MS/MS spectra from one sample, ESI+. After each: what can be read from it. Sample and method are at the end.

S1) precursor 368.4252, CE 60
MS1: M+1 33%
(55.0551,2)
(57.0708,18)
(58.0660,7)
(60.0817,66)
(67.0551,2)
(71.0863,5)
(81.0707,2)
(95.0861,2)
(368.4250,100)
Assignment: Likely formula C25H54N ([M]+, ion C25H54N+). Class: Organonitrogen compounds. Estimated probability 0.95. Elutes at 12.2 min.
Chance of each structure for C25H54N [M]+: docosyl(trimethyl)azanium, CCCCCCCCCCCCCCCCCCCCCC[N+](C)(C)C 0.57; not listed 0.43
Peak assignments: m/z 368.4250 C25H54N+ precursor; m/z 71.0863 C5H11+; m/z 60.0817 C3H10N+; m/z 58.0660 C3H8N+; m/z 57.0708 C4H9+

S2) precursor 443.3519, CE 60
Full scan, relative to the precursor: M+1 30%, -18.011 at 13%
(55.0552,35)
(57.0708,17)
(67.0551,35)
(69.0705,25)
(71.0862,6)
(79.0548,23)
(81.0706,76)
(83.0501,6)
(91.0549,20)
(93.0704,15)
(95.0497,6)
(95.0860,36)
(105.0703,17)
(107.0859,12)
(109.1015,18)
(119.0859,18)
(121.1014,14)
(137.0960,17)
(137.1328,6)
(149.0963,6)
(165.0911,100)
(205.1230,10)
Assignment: Ion formula C29H47O3+; adduct and structure open. Estimated probability 1.00. Elutes at 12.2 min.
Chance of each structure: 13'-carboxy-alpha-tocopherol, Cc1c(C)c2c(c(C)c1O)CCC(C)(CCCC(C)CCCC(C)CCCC(C)C(=O)O)O2 as [M+H-H2O]+ 0.17; CC(C)=CCCC(C)=CCCC(C)=CCCC(C)(O)CCc1c(C)c(O)c(C)c(C)c1O as [M+H]+ 0.06; CC(C=O)=CCCC(C)CCCC(C)CCCC1(C)CCc2c(C)c(O)c(C)c(C)c2O1 as [M+H]+ (in silico) 0.04; not listed 0.73
Peak assignments: m/z 205.1230 C13H17O2+; m/z 165.0911 C10H13O2+; m/z 149.0963 C10H13O+; m/z 137.1328 C10H17+; m/z 137.0960 C9H13O+; m/z 121.1014 C9H13+; m/z 119.0859 C9H11+; m/z 109.1015 C8H13+; m/z 107.0859 C8H11+; m/z 105.0703 C8H9+; m/z 95.0860 C7H11+; m/z 95.0497 C6H7O+; m/z 93.0704 C7H9+; m/z 91.0549 C7H7+; m/z 83.0501 C5H7O+; m/z 81.0706 C6H9+; m/z 79.0548 C6H7+; m/z 71.0862 C5H11+; m/z 69.0705 C5H9+; m/z 67.0551 C5H7+; m/z 57.0708 C4H9+; m/z 55.0552 C4H7+

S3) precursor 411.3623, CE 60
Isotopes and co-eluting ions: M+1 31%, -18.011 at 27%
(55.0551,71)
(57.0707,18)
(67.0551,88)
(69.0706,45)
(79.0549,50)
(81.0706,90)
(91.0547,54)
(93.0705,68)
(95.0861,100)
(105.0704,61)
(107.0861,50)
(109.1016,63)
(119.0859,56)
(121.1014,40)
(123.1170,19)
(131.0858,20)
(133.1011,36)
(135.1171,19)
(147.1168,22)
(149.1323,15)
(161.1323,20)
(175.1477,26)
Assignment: Ion formula C29H47O+; adduct and structure open. Estimated probability 1.00. Elutes at 12.2 min.
Peak assignments: m/z 161.1323 C12H17+; m/z 149.1323 C11H17+; m/z 147.1168 C11H15+; m/z 135.1171 C10H15+; m/z 133.1011 C10H13+; m/z 131.0858 C10H11+; m/z 123.1170 C9H15+; m/z 121.1014 C9H13+; m/z 119.0859 C9H11+; m/z 109.1016 C8H13+; m/z 107.0861 C8H11+; m/z 105.0704 C8H9+; m/z 95.0861 C7H11+; m/z 93.0705 C7H9+; m/z 91.0547 C7H7+; m/z 81.0706 C6H9+; m/z 79.0549 C6H7+; m/z 69.0706 C5H9+; m/z 67.0551 C5H7+; m/z 57.0707 C4H9+; m/z 55.0551 C4H7+

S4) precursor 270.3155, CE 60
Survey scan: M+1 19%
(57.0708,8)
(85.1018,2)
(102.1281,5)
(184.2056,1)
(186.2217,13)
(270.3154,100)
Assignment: Ion formula C18H40N+; adduct and structure open. Estimated probability 1.00. Elutes at 12.2 min.
Peak assignments: m/z 270.3154 C18H40N+ precursor; m/z 186.2217 C12H28N+ loss of C6H12; m/z 102.1281 C6H16N+; m/z 85.1018 C6H13+; m/z 57.0708 C4H9+

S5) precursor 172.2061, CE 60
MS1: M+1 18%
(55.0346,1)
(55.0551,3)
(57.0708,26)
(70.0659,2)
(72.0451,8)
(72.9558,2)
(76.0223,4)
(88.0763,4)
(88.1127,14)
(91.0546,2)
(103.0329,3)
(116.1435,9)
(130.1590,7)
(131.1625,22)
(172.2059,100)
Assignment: Likely formula C11H25N ([M+H]+, ion C11H26N+). Estimated probability 0.98. Elutes at 12.2 min.
Chance of each structure for C11H25N [M+H]+: Iproheptine, CC(C)CCCC(C)NC(C)C 0.40; 3-methyl-N-pentan-2-ylpentan-2-amine, CCCC(C)NC(C)C(C)CC 0.05; undecan-1-amine, CCCCCCCCCCCN 0.03; not listed 0.52
Peak assignments: m/z 172.2059 C11H26N+ precursor; m/z 130.1590 C8H20N+ loss of C3H6; m/z 116.1435 C7H18N+ loss of C4H8; m/z 88.1127 C5H14N+ loss of C6H12; m/z 57.0708 C4H9+; m/z 55.0551 C4H7+

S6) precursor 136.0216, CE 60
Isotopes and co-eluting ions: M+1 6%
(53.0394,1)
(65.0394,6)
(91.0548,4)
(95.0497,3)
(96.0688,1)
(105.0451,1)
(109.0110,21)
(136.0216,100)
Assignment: Ion formula C7H6NS+; adduct and structure open. Estimated probability 1.00. Elutes at 12.2 min.
Peak assignments: m/z 136.0216 C7H6NS+ precursor; m/z 109.0110 C6H5S+ loss of HCN; m/z 65.0394 C5H5+ loss of C2HNS

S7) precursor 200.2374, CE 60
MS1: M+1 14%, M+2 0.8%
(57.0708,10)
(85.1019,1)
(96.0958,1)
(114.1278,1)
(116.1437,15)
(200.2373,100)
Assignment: Ion formula C13H30N+; adduct and structure open. Class: Organonitrogen compounds. Estimated probability 0.99. Elutes at 12.3 min.
Peak assignments: m/z 200.2373 C13H30N+ precursor; m/z 116.1437 C7H18N+ loss of C6H12; m/z 114.1278 C7H16N+ loss of C6H14; m/z 85.1019 C6H13+; m/z 57.0708 C4H9+

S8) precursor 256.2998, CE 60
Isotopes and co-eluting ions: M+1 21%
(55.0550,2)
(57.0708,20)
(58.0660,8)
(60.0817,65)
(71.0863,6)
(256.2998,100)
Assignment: [M]+ of C17H38N: Trimethyltetradecylammonium, CCCCCCCCCCCCCC[N+](C)(C)C, or an isomer much like it. Estimated probability 0.94. Elutes at 12.3 min.
Chance of each structure for C17H38N [M]+: Trimethyltetradecylammonium, CCCCCCCCCCCCCC[N+](C)(C)C 0.94; not listed 0.06
Peak assignments: m/z 256.2998 C17H38N+ precursor; m/z 71.0863 C5H11+; m/z 60.0817 C3H10N+; m/z 58.0660 C3H8N+; m/z 57.0708 C4H9+

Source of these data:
Source: Rattus norvegicus
Mass spectrometer: Thermo Q Exactive Orbitrap
Time: 2 weeks
Health: CCl4-induced liver fibrosis
Material: feces
Treatment: Rhododendron molle extract
Sample: chromatography: Reversed phase; ACQUITY UPLC HSS T3 (100 x 2.1mm, 1.8um)
Data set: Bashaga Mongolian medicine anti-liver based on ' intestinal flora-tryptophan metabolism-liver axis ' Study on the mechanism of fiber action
